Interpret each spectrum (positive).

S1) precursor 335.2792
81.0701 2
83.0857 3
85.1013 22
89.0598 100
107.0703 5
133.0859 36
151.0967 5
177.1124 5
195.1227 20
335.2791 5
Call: C18H39O5+; most likely C18H38O5 as [M+H]+. No structure assigned. Likely class: Organooxygen compounds. Estimated probability 0.99. Eluted at 10.4 min.
Peaks: 335.2791 C18H39O5+ precursor; 195.1227 C8H19O5+; 151.0967 C6H15O4+; 107.0703 C4H11O3+; 85.1013 C6H13+
Structure candidates for C18H38O5 [M+H]+, most likely first: 2-[2-[2-(2-decoxyethoxy)ethoxy]ethoxy]ethanol, CCCCCCCCCCOCCOCCOCCOCCO, p=30%; 2-[2-[2-[2-(3-methylnonoxy)ethoxy]ethoxy]ethoxy]ethanol, CCCCCCC(C)CCOCCOCCOCCOCCO, p=7%; 2-[2-[2-[2-(8-methylnonoxy)ethoxy]ethoxy]ethoxy]ethanol, CC(C)CCCCCCCOCCOCCOCCOCCO, p=6%; 2-[2-[2-[2-(7-methylnonoxy)ethoxy]ethoxy]ethoxy]ethanol, CCC(C)CCCCCCOCCOCCOCCOCCO, p=3%; other, p=54%

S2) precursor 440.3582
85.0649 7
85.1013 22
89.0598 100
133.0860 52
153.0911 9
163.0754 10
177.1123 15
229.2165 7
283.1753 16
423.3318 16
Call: C22H50NO7+; most likely C22H46O7 as [M+NH4]+. No structure assigned. Likely class: Organooxygen compounds. Estimated probability 0.96. Eluted at 10.4 min.
Peaks: 423.3318 C22H47O7+ (loss of NH3); 283.1753 C12H27O7+; 229.2165 C14H29O2+; 177.1123 C8H17O4+; 163.0754 C10H11O2+; 153.0911 C9H13O2+; 89.0598 C4H9O2+; 85.1013 C6H13+; 85.0649 C5H9O+
Structure candidates for C22H46O7 [M+NH4]+, most likely first: CCCCCCCCCCOCCOCCOCCOCCOCCOCCO, p=45%; CC(C)CCCCCCCOCCOCCOCCOCCOCCOCCO, p=6%; other, p=49%

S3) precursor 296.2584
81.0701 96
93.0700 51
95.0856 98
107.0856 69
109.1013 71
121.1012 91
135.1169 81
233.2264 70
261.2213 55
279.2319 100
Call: Composition C18H34NO2+; not identified further. Estimated probability 1.00. Eluted at 10.5 min.
Peaks: 279.2319 C18H31O2+ (loss of NH3); 261.2213 C18H29O+ (loss of H2O + NH3); 233.2264 C17H29+ (loss of CH5NO2); 135.1169 C10H15+; 109.1013 C8H13+; 107.0856 C8H11+; 95.0856 C7H11+; 93.0700 C7H9+; 81.0701 C6H9+

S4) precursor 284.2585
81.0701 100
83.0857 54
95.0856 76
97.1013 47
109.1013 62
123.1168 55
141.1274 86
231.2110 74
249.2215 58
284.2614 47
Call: Composition C17H34NO2+; not identified further. Estimated probability 1.00. Eluted at 10.3 min.
Peaks: 284.2614 C17H34NO2+ precursor; 249.2215 C17H29O+ (loss of H2O + NH3); 231.2110 C17H27+ (loss of 2 H2O + NH3); 141.1274 C9H17O+; 123.1168 C9H15+; 109.1013 C8H13+; 97.1013 C7H13+; 95.0856 C7H11+; 83.0857 C6H11+; 81.0701 C6H9+

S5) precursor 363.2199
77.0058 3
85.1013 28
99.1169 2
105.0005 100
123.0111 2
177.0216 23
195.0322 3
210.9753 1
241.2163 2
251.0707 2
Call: C18H35O5S+; most likely C18H34O5S as [M+H]+. No structure assigned. Estimated probability 0.98. Eluted at 10.5 min.
Peaks: 177.0216 C6H9O4S+; 105.0005 C3H5O2S+; 85.1013 C6H13+
Structure candidates for C18H34O5S [M+H]+, most likely first: CCCCCCCCCCCCOC(=O)CCS(=O)CCC(=O)O (in silico), p=12%; other, p=88%

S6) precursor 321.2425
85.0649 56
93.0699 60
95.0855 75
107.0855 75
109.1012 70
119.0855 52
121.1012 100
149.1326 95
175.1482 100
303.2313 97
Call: C20H33O3+; most likely C20H32O3 as [M+H]+. No structure assigned. Likely class: Prenol lipids. Estimated probability 0.84. Eluted at 10.3 min.
Peaks: 303.2313 C20H31O2+ (loss of H2O); 175.1482 C13H19+; 149.1326 C11H17+; 119.0855 C9H11+; 109.1012 C8H13+; 107.0855 C8H11+; 95.0855 C7H11+; 93.0699 C7H9+; 85.0649 C5H9O+

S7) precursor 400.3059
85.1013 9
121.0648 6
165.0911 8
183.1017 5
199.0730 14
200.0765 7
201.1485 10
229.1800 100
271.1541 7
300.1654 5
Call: C22H42NO5+; most likely C22H38O5 as [M+NH4]+. No structure assigned. Estimated probability 0.92. Eluted at 10.6 min.
Peaks: 271.1541 C14H23O5+; 229.1800 C13H25O3+; 201.1485 C11H21O3+; 183.1017 C10H15O3+; 165.0911 C10H13O2+; 121.0648 C8H9O+; 85.1013 C6H13+
Structure candidates for C22H38O5 [M+NH4]+, most likely first: Triton X-45(n=4), CC(C)(C)CC(C)(C)c1ccc(OCCOCCOCCOCCO)cc1, p=11%; other, p=89%

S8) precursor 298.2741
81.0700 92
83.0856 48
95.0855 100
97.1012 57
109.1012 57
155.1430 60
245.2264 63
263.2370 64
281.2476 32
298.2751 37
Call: Composition C18H36NO2+; not identified further. Likely class: Fatty Acyls. Estimated probability 1.00. Eluted at 10.6 min.
Peaks: 298.2751 C18H36NO2+ precursor; 281.2476 C18H33O2+ (loss of NH3); 263.2370 C18H31O+ (loss of H2O + NH3); 245.2264 C18H29+ (loss of 2 H2O + NH3); 155.1430 C10H19O+; 109.1012 C8H13+; 97.1012 C7H13+; 95.0855 C7H11+; 83.0856 C6H11+; 81.0700 C6H9+

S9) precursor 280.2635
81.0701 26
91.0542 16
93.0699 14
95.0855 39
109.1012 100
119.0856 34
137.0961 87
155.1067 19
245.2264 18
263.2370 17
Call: Composition C18H34NO+; not identified further. Estimated probability 0.99. Eluted at 10.5 min.
Peaks: 263.2370 C18H31O+ (loss of NH3); 245.2264 C18H29+ (loss of H2O + NH3); 137.0961 C9H13O+; 119.0856 C9H11+; 109.1012 C8H13+; 95.0855 C7H11+; 93.0699 C7H9+; 91.0542 C7H7+; 81.0701 C6H9+

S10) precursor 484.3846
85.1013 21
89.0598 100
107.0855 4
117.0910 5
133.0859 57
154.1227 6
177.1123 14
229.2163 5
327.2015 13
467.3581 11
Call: C24H54NO8+; most likely C24H50O8 as [M+NH4]+. No structure assigned. Likely class: Organooxygen compounds. Estimated probability 0.99. Eluted at 10.4 min.
Peaks: 467.3581 C24H51O8+ (loss of NH3); 327.2015 C14H31O8+; 229.2163 C14H29O2+; 177.1123 C8H17O4+; 154.1227 C9H16NO+; 117.0910 C6H13O2+; 107.0855 C8H11+; 89.0598 C4H9O2+; 85.1013 C6H13+
Structure candidates for C24H50O8 [M+NH4]+, most likely first: CCCCCCCCCCOCCOCCOCCOCCOCCOCCOCCO, p=50%; other, p=50%

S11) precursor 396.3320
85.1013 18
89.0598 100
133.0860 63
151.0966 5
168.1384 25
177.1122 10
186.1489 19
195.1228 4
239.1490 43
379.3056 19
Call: Composition C20H46NO6+; not identified further. Likely class: Organooxygen compounds. Estimated probability 1.00. Eluted at 10.4 min.
Peaks: 379.3056 C20H43O6+ (loss of NH3); 239.1490 C10H23O6+; 195.1228 C8H19O5+; 186.1489 C10H20NO2+; 177.1122 C8H17O4+; 168.1384 C10H18NO+; 151.0966 C6H15O4+; 89.0598 C4H9O2+; 85.1013 C6H13+

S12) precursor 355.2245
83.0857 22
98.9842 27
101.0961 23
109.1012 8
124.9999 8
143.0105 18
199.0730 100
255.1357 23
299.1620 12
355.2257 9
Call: C16H36O6P+; most likely C16H35O6P as [M+H]+. No structure assigned. Likely class: Organic phosphoric acids and derivatives. Estimated probability 0.98. Eluted at 10.4 min.
Peaks: 355.2257 C16H36O6P+ precursor; 299.1620 C12H28O6P+ (loss of C4H8); 255.1357 C10H24O5P+; 199.0730 C6H16O5P+; 143.0105 C2H8O5P+; 124.9999 C2H6O4P+; 109.1012 C8H13+; 101.0961 C6H13O+; 98.9842 H4O4P+; 83.0857 C6H11+
Structure candidates for C16H35O6P [M+H]+, most likely first: CCCCOCCOP(=O)(OCCCC)OCCOCCCC (in silico), p=22%; other, p=78%

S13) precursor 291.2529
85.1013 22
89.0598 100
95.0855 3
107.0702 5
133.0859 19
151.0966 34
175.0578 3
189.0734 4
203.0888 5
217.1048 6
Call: C16H35O4+; most likely C16H34O4 as [M+H]+. No structure assigned. Likely class: Organooxygen compounds. Estimated probability 0.96. Eluted at 10.5 min.
Peaks: 151.0966 C6H15O4+; 107.0702 C4H11O3+; 85.1013 C6H13+
Structure candidates for C16H34O4 [M+H]+, most likely first: 2-[2-(2-decoxyethoxy)ethoxy]ethanol, CCCCCCCCCCOCCOCCOCCO, p=30%; 2-[2-[2-(8-methylnonoxy)ethoxy]ethoxy]ethanol, CC(C)CCCCCCCOCCOCCOCCO, p=16%; 2-[2-[2-(7-methylnonoxy)ethoxy]ethoxy]ethanol, CCC(C)CCCCCCOCCOCCOCCO, p=6%; 2-[2-[2-(3-methylnonoxy)ethoxy]ethoxy]ethanol, CCCCCCC(C)CCOCCOCCOCCO, p=6%; other, p=42%

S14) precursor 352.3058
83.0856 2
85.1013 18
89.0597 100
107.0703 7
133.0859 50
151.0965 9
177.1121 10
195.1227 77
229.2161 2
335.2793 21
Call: C18H42NO5+; most likely C18H38O5 as [M+NH4]+. No structure assigned. Estimated probability 0.99. Eluted at 10.4 min.
Peaks: 335.2793 C18H39O5+ (loss of NH3); 195.1227 C8H19O5+; 151.0965 C6H15O4+; 107.0703 C4H11O3+; 85.1013 C6H13+
Structure candidates for C18H38O5 [M+NH4]+, most likely first: 2-[2-[2-(2-decoxyethoxy)ethoxy]ethoxy]ethanol, CCCCCCCCCCOCCOCCOCCOCCO, p=37%; 2-[2-[2-[2-(8-methylnonoxy)ethoxy]ethoxy]ethoxy]ethanol, CC(C)CCCCCCCOCCOCCOCCOCCO, p=5%; other, p=58%

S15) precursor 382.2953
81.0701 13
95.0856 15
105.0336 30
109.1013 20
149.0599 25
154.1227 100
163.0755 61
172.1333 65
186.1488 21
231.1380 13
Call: Composition C22H40NO4+; not identified further. Estimated probability 0.99. Eluted at 10.3 min.
Peaks: 186.1488 C10H20NO2+; 172.1333 C9H18NO2+; 163.0755 C10H11O2+; 154.1227 C9H16NO+; 149.0599 C9H9O2+; 109.1013 C8H13+; 105.0336 C7H5O+; 95.0856 C7H11+; 81.0701 C6H9+

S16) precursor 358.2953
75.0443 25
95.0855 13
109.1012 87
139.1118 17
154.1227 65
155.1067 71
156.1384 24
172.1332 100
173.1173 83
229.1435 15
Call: Composition C20H40NO4+; not identified further. Estimated probability 0.93. Eluted at 10.6 min.
Peaks: 229.1435 C12H21O4+; 173.1173 C9H17O3+; 172.1332 C9H18NO2+; 156.1384 C9H18NO+; 155.1067 C9H15O2+; 154.1227 C9H16NO+; 139.1118 C9H15O+; 109.1012 C8H13+; 95.0855 C7H11+; 75.0443 C3H7O2+

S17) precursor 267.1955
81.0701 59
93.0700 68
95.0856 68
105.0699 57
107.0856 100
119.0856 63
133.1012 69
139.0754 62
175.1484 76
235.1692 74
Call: C16H27O3+; most likely C16H26O3 as [M+H]+. No structure assigned. Estimated probability 0.77. Eluted at 10.6 min.
Peaks: 235.1692 C15H23O2+ (loss of CH4O); 175.1484 C13H19+ (loss of C3H8O3); 139.0754 C8H11O2+; 119.0856 C9H11+; 107.0856 C8H11+; 105.0699 C8H9+; 95.0856 C7H11+; 93.0700 C7H9+; 81.0701 C6H9+

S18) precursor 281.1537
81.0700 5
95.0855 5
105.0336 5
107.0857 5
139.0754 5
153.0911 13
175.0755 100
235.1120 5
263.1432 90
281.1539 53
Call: C19H21O2+; most likely C19H20O2 as [M+H]+. No structure assigned. Estimated probability 0.80. Eluted at 10.4 min.
Peaks: 281.1539 C19H21O2+ precursor; 263.1432 C19H19O+ (loss of H2O); 235.1120 C17H15O+ (loss of C2H6O); 175.0755 C11H11O2+; 153.0911 C9H13O2+; 139.0754 C8H11O2+; 107.0857 C8H11+; 105.0336 C7H5O+; 95.0855 C7H11+; 81.0700 C6H9+

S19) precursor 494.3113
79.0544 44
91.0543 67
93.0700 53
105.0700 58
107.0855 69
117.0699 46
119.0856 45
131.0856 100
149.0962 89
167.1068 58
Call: Composition C27H44NO7+; not identified further. Estimated probability 0.99. Eluted at 10.4 min.
Peaks: 167.1068 C10H15O2+; 149.0962 C10H13O+; 131.0856 C10H11+; 119.0856 C9H11+; 117.0699 C9H9+; 107.0855 C8H11+; 105.0700 C8H9+; 93.0700 C7H9+; 91.0543 C7H7+; 79.0544 C6H7+

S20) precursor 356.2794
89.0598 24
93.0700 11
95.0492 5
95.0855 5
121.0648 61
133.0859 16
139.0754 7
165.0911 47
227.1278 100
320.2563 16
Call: C20H38NO4+; most likely C20H34O4 as [M+NH4]+. No structure assigned. Estimated probability 0.96. Eluted at 10.5 min.
Peaks: 227.1278 C12H19O4+; 165.0911 C10H13O2+; 139.0754 C8H11O2+; 121.0648 C8H9O+; 95.0855 C7H11+; 95.0492 C6H7O+; 93.0700 C7H9+
Structure candidates for C20H34O4 [M+NH4]+, most likely first: CC(C)(C)CC(C)(C)c1ccc(OCCOCCOCCO)cc1, p=49%; other, p=51%

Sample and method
Source given for the study: environmental samples
Instrument: Q Exactive
Study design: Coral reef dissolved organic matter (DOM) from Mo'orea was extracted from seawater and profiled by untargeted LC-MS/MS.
Material: seawater DOM (PPL extract)
Method: Q Exactive LC-MS/MS, PPL extract
Setting: coral reef, Mo'orea
Dataset: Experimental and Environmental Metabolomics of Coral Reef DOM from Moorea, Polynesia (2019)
